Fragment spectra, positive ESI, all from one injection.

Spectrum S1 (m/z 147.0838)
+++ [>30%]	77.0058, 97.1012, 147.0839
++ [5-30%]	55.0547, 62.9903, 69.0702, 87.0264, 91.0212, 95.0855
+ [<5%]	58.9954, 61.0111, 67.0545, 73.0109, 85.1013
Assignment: Ion formula C7H15OS+; adduct and structure open. RT 2.6 min.
Annotated peaks: 147.0839: precursor | 97.1012: C7H13+ (H2OS lost) | 95.0855: C7H11+ (H4OS lost) | 91.0212: C3H7OS+ (C4H8 lost) | 87.0264: C4H7S+ (C3H8O lost) | 85.1013: C6H13+ (CH2OS lost) | 77.0058: C2H5OS+ (C5H10 lost) | 73.0109: C3H5S+ (C4H10O lost) | 69.0702: C5H9+ (C2H6OS lost) | 67.0545: C5H7+ (C2H8OS lost) | 62.9903: CH3OS+ (C6H12 lost) | 61.0111: C2H5S+ (C5H10O lost) | 58.9954: C2H3S+ (C5H12O lost) | 55.0547: C4H7+ (C3H8OS lost)

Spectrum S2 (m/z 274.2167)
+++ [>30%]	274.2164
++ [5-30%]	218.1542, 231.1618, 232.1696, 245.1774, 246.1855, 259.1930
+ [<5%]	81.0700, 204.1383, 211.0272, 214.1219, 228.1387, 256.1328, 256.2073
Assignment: Likely formula C18H27NO ([M+H]+, ion C18H28NO+). RT 2.7 min.
Annotated peaks: 274.2164: precursor | 259.1930: C17H25NO+• | 246.1855: C16H24NO+ (C2H4 lost) | 245.1774: C16H23NO+• | 232.1696: C15H22NO+ (C3H6 lost) | 231.1618: C15H21NO+• | 218.1542: C14H20NO+ (C4H8 lost) | 204.1383: C13H18NO+ (C5H10 lost) | 81.0700: C6H9+

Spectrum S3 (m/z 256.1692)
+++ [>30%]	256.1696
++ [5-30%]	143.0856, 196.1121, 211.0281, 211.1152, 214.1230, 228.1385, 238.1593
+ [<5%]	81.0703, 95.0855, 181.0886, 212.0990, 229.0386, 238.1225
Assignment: Ion formula C17H22NO+; adduct and structure open. RT 2.7 min.
Annotated peaks: 256.1696: precursor | 238.1593: C17H20N+ (H2O lost) | 228.1385: C15H18NO+ (C2H4 lost) | 214.1230: C14H16NO+ (C3H6 lost) | 196.1121: C14H14N+ (C3H8O lost) | 181.0886: C13H11N+• | 143.0856: C11H11+ | 95.0855: C7H11+ | 81.0703: C6H9+

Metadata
Source given for the study: environmental samples
Mass spectrometer: Q Exactive
Study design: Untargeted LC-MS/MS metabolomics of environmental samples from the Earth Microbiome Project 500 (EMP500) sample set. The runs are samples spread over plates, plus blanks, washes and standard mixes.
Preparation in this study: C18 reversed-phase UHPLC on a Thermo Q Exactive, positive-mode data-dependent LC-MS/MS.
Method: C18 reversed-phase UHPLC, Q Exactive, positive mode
Title: EMP 500 Metabolomics
